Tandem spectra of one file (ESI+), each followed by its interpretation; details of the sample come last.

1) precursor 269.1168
93.068 (5, C7H9+), 105.069 (7, C8H9+), 107.049 (18, C7H7O+), 111.080 (6, C7H11O+), 121.064 (6, C8H9O+), 121.100 (5, C9H13+), 123.080 (8, C8H11O+), 132.055 (6), 133.065 (16, C9H9O+), 134.068 (7), 135.078 (8), 135.115 (6), 147.080 (6, C10H11O+), 157.062 (5), 162.067 (16, C10H10O2+•), 163.077 (6), 175.074 (100, C11H11O2+ (C6H6O lost)), 176.080 (12), 191.085 (5, C15H11+ (C2H6O3 lost)), 198.068 (4), 209.095 (6, C15H13O+ (C2H4O2 lost)), 212.079 (6), 227.108 (5), 251.102 (9)
Call: The ion is C17H17O3+. Observed at 261 s.
Ranked candidates for C17H18O4 [M+H-H2O]+: 0.30 Diphenolic acid, CC(CCC(=O)O)(c1ccc(O)cc1)c1ccc(O)cc1; 0.70 not listed

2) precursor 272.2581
86.059 (11, C4H8NO+), 88.077 (5), 100.075 (16, C5H10NO+), 137.096 (7, C9H13O+), 254.246 (100, C16H32NO+ (H2O lost)), 255.249 (9), 256.262 (6), 272.257 (13, C16H34NO2+ (precursor))
Call: C16H34NO2+; most likely C16H33NO2 as [M+H]+. No structure assigned. Observed at 325 s.
Ranked candidates for C16H33NO2 [M+H]+: 0.11 CCCCCCCCCCCCN1CCOC(O)C1 (in silico); 0.89 not listed

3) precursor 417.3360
91.054 (9, C7H7+), 105.066 (8), 107.084 (9), 119.084 (100, C9H11+), 120.087 (10), 131.086 (9), 133.100 (6, C10H13+), 135.080 (14, C9H11O+), 136.082 (7), 145.101 (14, C11H13+), 157.096 (8), 159.116 (11, C12H15+), 169.101 (9, C13H13+), 171.115 (7, C13H15+), 197.131 (7, C15H17+), 201.161 (8, C15H21+), 213.172 (7), 223.146 (6, C17H19+), 225.167 (10), 237.164 (7), 243.172 (7, C17H23O+), 251.176 (21), 271.208 (8), 325.248 (6), 363.304 (15, C27H39+ (3 H2O lost)), 381.312 (32, C27H41O+ (2 H2O lost)), 399.328 (16), 417.340 (7)
Call: The ion is C27H45O3+. Observed at 353 s.
Ranked candidates for C27H44O3 [M+H]+: 0.10 3beta,4beta-dihydroxycholest-5-en-26-al, CC(C=O)CCCC(C)C1CCC2C3CC=C4C(O)C(O)CCC4(C)C3CCC12C; 0.07 Viperidone, CC(C)CCCC(C)C1CCC2C3=CC(=O)C4CC(O)CCC4(C)C3(O)CCC21C; 0.04 2,22,25-trideoxyecdysone, CC(C)CCCC(C)C1CCC2(O)C3=CC(=O)C4CC(O)CCC4(C)C3CCC12C; 0.79 not listed

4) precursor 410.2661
84.081 (5, C5H10N+), 98.986 (4), 109.104 (2), 145.101 (2), 146.056 (2), 155.008 (9, C3H8O5P+), 185.136 (2), 187.150 (2), 223.092 (3), 238.253 (100, C16H32N+), 239.256 (15), 240.266 (3), 256.263 (26, C16H34NO+), 257.264 (3), 336.234 (8), 392.256 (3), 393.261 (3), 410.269 (7)
Call: [M+H]+ of LPE O-14:1, C19H40NO6P. Observed at 360 s.

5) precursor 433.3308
95.085 (7, C7H11+), 97.099 (6), 107.084 (8, C8H11+), 109.101 (9, C8H13+), 119.083 (8), 121.099 (12), 133.100 (13, C10H13+), 145.098 (8), 147.115 (11), 149.132 (5, C11H17+), 159.115 (7, C12H15+), 161.132 (9, C12H17+), 163.148 (5), 173.132 (5, C13H17+), 187.146 (12, C14H19+), 199.149 (12), 213.163 (13, C16H21+), 215.180 (14), 227.177 (15, C17H23+), 241.195 (11), 243.210 (5, C18H27+), 254.199 (6), 255.208 (16, C19H27+), 303.232 (12), 397.309 (100, C27H41O2+ (2 H2O lost)), 398.314 (28), 399.319 (6), 415.322 (13)
Call: The ion is C27H45O4+. Observed at 396 s.

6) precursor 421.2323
86.061 (4), 121.101 (4, C9H13+), 146.981 (61, C2H5NaO4P+), 173.130 (5, C13H17+), 179.067 (4), 179.103 (5), 199.140 (3), 203.043 (11, C6H13NaO4P+), 213.169 (3), 221.055 (24), 229.153 (4), 238.181 (3), 321.142 (71, C12H27NaO6P+), 322.149 (7), 351.186 (4, C14H33NaO6P+ (C4H6O lost)), 369.190 (3), 377.210 (3), 383.327 (4), 419.180 (15), 421.233 (100, C18H39NaO7P+ (precursor))
Call: C18H39NaO7P+; most likely C18H39O7P as [M+Na]+. No structure assigned. Class: Organic phosphoric acids and derivatives. Observed at 404 s.
Ranked candidates for C18H39O7P [M+Na]+: 0.17 Tri(butoxyethyl)phosphate, CCCCOCCOP(=O)(OCCOCCCC)OCCOCCCC; 0.83 not listed

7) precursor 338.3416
69.069 (43, C5H9+), 81.069 (33, C6H9+), 83.085 (91, C6H11+), 86.059 (25, C4H8NO+), 93.069 (46, C7H9+), 95.085 (64, C7H11+), 97.064 (50, C6H9O+), 97.100 (91, C7H13+), 100.075 (58, C5H10NO+), 107.084 (54, C8H11+), 109.100 (49, C8H13+), 111.079 (48, C7H11O+), 111.115 (38, C8H15+), 114.090 (49, C6H12NO+), 121.100 (75, C9H13+), 123.116 (21, C9H15+), 125.095 (41, C8H13O+), 128.106 (31, C7H14NO+), 135.116 (100, C10H15+), 139.111 (34, C9H15O+), 149.132 (65, C11H17+), 153.127 (26, C10H17O+), 163.147 (37, C12H19+), 177.163 (21, C13H21+), 296.331 (27, C20H42N+ (C2H2O lost)), 303.305 (38), 321.314 (33, C22H41O+ (NH3 lost)), 338.341 (53, C22H44NO+ (precursor))
Call: The ion is C22H44NO+. Observed at 548 s.

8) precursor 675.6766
83.084 (3), 95.085 (6, C7H11+), 97.100 (6, C7H13+), 100.074 (3), 107.085 (3), 111.116 (10, C8H15+), 114.090 (7, C6H12NO+), 121.100 (3), 123.116 (3), 125.097 (4), 125.132 (3), 128.107 (5, C7H14NO+), 135.116 (5, C10H15+), 149.131 (8, C11H17+), 156.138 (3), 163.149 (5), 170.154 (4, C10H20NO+), 184.171 (4), 198.184 (3), 212.201 (4), 226.214 (3), 240.232 (4), 254.247 (4, C16H32NO+), 303.304 (17, C22H39+), 321.314 (23, C22H41O+), 322.318 (5), 338.342 (100, C22H44NO+), 339.343 (24)
Call: The ion is C44H87N2O2+. Observed at 549 s.

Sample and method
Organism or sample type: Ceratotherium simum simum
Mass spectrometer: maXis
Preparation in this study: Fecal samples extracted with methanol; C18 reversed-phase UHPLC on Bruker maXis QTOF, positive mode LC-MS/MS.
Material: feces
Method: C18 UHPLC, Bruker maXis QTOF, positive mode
Extract: methanol
Project: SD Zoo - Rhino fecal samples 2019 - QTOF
Tags: rhino, transition, fecal metabolome
